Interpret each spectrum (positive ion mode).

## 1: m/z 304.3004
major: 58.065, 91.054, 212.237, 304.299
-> Benzododecinium, CCCCCCCCCCCC[N+](C)(C)Cc1ccccc1 or a close isomer (C21H38N, [M]+). Eluted at 607 s.
Fragment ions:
- 58.065 C3H8N+
- 91.054 C7H7+
- 212.237 C14H30N+ (C7H8 lost)
- 304.299 C21H38N+ precursor
Chance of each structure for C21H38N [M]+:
- 0.97 Benzododecinium, CCCCCCCCCCCC[N+](C)(C)Cc1ccccc1
- 0.03 other

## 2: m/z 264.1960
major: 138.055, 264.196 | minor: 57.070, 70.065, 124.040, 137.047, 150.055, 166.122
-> Ion C16H26NO2+, likely [M+H]+ of C16H25NO2; structure open. Eluted at 608 s.
Fragment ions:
- 57.070 C4H9+
- 70.065 C4H8N+
- 124.040 C6H6NO2+
- 137.047 C7H7NO2+•
- 138.055 C7H8NO2+
- 150.055 C8H8NO2+
- 166.122 C10H16NO+ (C6H10O lost)
- 264.196 C16H26NO2+ precursor
Chance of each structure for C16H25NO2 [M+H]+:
- 0.13 2-decylpyridine-4-carboxylic acid, CCCCCCCCCCc1cc(C(=O)O)ccn1
- 0.04 6-decylpyridine-3-carboxylic acid, CCCCCCCCCCc1ccc(C(=O)O)cn1
- 0.83 other

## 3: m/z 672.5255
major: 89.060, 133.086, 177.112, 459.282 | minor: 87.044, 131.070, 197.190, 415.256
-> Ion C34H74NO11+, likely [M+NH4]+ of C34H70O11; structure open. Class: Organooxygen compounds. Eluted at 612 s.
Fragment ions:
- 87.044 C4H7O2+
- 89.060 C4H9O2+
- 133.086 C6H13O3+
- 177.112 C8H17O4+
- 197.190 C13H25O+
Chance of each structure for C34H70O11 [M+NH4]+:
- 0.28 CCCCCCCCCCCCCCOCCOCCOCCOCCOCCOCCOCCOCCOCCOCCO
- 0.05 CCCCCCCCCCCCC(C)OCCOCCOCCOCCOCCOCCOCCOCCOCCOCCO (in silico)
- 0.67 other

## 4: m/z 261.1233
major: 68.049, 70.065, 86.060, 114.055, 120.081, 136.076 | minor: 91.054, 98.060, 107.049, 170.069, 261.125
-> Ion C14H17N2O3+, likely [M+H]+ of C14H16N2O3; structure open. Eluted at 610 s.
Fragment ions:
- 68.049 C4H6N+
- 70.065 C4H8N+
- 86.060 C4H8NO+
- 98.060 C5H8NO+
- 107.049 C7H7O+
- 114.055 C5H8NO2+
- 120.081 C8H10N+
- 136.076 C8H10NO+
- 261.125 C14H17N2O3+ precursor
Chance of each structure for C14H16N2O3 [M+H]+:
- 0.30 cyclo(Phe-4-Hyp), O=C1C(Cc2ccccc2)N=C(O)C2CC(O)CN12
- 0.27 cyclo(tyrosyl-prolyl), O=C1NC(Cc2ccc(O)cc2)C(=O)N2CCCC12
- 0.09 cyclo(-L-Phe-D-6-Hyp), O=C1C(Cc2ccccc2)N=C(O)C2(O)CCCN12
- 0.03 O=C1NC(Cc2ccccc2)C(=O)N2CCC(O)C12
- 0.31 other

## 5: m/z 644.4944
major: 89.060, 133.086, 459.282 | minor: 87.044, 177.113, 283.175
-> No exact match. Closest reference: Polidocanol, CCCCCCCCCCCCOCCOCCOCCOCCOCCOCCOCCOCCOCCO ([M+NH4]+ 600.4681), shifted by +44.0262 (+C2H4O). Ion C32H70NO11+, neutral C32H66O11. The scaffold is a hypothesis. Eluted at 614 s.
Fragment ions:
- 87.044 C4H7O2+
- 89.060 C4H9O2+
- 133.086 C6H13O3+
- 177.113 C8H17O4+
- 283.175 C12H27O7+

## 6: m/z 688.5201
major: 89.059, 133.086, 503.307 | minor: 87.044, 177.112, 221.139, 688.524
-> Ion C34H74NO12+, likely [M+NH4]+ of C34H70O12; structure open. Class: Organooxygen compounds. Eluted at 609 s.
Fragment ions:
- 87.044 C4H7O2+
- 89.059 C4H9O2+
- 133.086 C6H13O3+
- 177.112 C8H17O4+
- 503.307 C22H47O12+
- 688.524 C34H74NO12+ precursor
Chance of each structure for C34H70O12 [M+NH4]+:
- 0.36 CCCCCCCCCCCCOCCOCCOCCOCCOCCOCCOCCOCCOCCOCCOCCO
- 0.04 CCCCCCCCCCC(C)OCCOCCOCCOCCOCCOCCOCCOCCOCCOCCOCCO (in silico)
- 0.60 other

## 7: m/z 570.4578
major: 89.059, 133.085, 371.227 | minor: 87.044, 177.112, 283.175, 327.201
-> Ion C29H64NO9+, likely [M+NH4]+ of C29H60O9; structure open. Class: Organooxygen compounds. Eluted at 613 s.
Fragment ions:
- 87.044 C4H7O2+
- 89.059 C4H9O2+
- 133.085 C6H13O3+
- 177.112 C8H17O4+
- 283.175 C12H27O7+
- 371.227 C16H35O9+
Chance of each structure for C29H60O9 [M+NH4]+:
- 0.26 CCCCCCCCCCCC(C)OCCOCCOCCOCCOCCOCCOCCOCCO
- 0.14 CCCCCCCCCCCCCOCCOCCOCCOCCOCCOCCOCCOCCO
- 0.04 CCCCCCCCCCC(CC)OCCOCCOCCOCCOCCOCCOCCOCCO (in silico)
- 0.03 CCCCCCC(CCCCCC)OCCOCCOCCOCCOCCOCCOCCOCCO (in silico)
- 0.53 other

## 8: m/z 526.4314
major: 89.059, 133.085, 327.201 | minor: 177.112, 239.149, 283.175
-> Ion C27H60NO8+, likely [M+NH4]+ of C27H56O8; structure open. Eluted at 612 s.
Fragment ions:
- 239.149 C10H23O6+
- 283.175 C12H27O7+
- 327.201 C14H31O8+
Chance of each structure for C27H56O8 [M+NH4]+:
- 0.19 CCCCCCCCCCCCCOCCOCCOCCOCCOCCOCCOCCO
- 0.10 CCCCCCCCCCCC(C)OCCOCCOCCOCCOCCOCCOCCO (in silico)
- 0.71 other

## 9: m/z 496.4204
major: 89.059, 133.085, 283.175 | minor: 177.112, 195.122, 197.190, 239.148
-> Ion C26H58NO7+, likely [M+NH4]+ of C26H54O7; structure open. Eluted at 611 s.
Fragment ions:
- 195.122 C8H19O5+
- 197.190 C13H25O+
- 239.148 C10H23O6+
- 283.175 C12H27O7+
Chance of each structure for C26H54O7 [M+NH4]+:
- 0.30 3,6,9,12,15,18-Hexaoxadotriacontan-1-ol, CCCCCCCCCCCCCCOCCOCCOCCOCCOCCOCCO
- 0.07 CCCCCCCCCCCCC(C)OCCOCCOCCOCCOCCOCCO (in silico)
- 0.63 other

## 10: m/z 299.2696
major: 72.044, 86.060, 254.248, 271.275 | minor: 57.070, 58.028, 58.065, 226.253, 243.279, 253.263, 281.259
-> Ion formula C17H35N2O2+; adduct and structure open. Eluted at 611 s.
Fragment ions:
- 57.070 C4H9+
- 58.065 C3H8N+
- 72.044 C3H6NO+
- 86.060 C4H8NO+
- 226.253 C15H32N+ (C2H3NO2 lost)
- 243.279 C15H35N2+ (C2O2 lost)
- 254.248 C16H32NO+ (CH3NO lost)
- 271.275 C16H35N2O+ (CO lost)
- 281.259 C17H33N2O+ (H2O lost)

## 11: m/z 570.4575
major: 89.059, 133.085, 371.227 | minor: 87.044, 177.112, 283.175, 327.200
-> Ion C29H64NO9+, likely [M+NH4]+ of C29H60O9; structure open. Eluted at 608 s.
Fragment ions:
- 87.044 C4H7O2+
- 89.059 C4H9O2+
- 133.085 C6H13O3+
- 177.112 C8H17O4+
- 283.175 C12H27O7+
- 327.200 C14H31O8+
- 371.227 C16H35O9+
Chance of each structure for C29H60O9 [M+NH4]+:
- 0.26 CCCCCCCCCCCC(C)OCCOCCOCCOCCOCCOCCOCCOCCO
- 0.14 CCCCCCCCCCCCCOCCOCCOCCOCCOCCOCCOCCOCCO
- 0.04 CCCCCCCCCCC(CC)OCCOCCOCCOCCOCCOCCOCCOCCO (in silico)
- 0.03 CCCCCCC(CCCCCC)OCCOCCOCCOCCOCCOCCOCCOCCO (in silico)
- 0.53 other

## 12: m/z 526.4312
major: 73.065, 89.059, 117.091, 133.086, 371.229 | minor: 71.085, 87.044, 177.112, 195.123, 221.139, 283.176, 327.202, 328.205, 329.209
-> Ion C27H60NO8+, likely [M+NH4]+ of C27H56O8; structure open. Eluted at 608 s.
Fragment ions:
- 71.085 C5H11+
- 73.065 C4H9O+
- 87.044 C4H7O2+
- 117.091 C6H13O2+
Chance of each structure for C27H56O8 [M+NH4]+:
- 0.19 CCCCCCCCCCCCCOCCOCCOCCOCCOCCOCCOCCO
- 0.10 CCCCCCCCCCCC(C)OCCOCCOCCOCCOCCOCCOCCO (in silico)
- 0.71 other

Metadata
Source: Escherichia coli
MS platform: Orbitrap ID-X
Preparation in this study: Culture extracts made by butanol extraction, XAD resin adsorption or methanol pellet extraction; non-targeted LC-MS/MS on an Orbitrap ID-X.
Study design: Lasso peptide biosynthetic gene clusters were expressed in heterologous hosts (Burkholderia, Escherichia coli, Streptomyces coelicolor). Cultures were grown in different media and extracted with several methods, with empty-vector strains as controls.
Method: Orbitrap ID-X LC-MS/MS
Extract: butanol
Study: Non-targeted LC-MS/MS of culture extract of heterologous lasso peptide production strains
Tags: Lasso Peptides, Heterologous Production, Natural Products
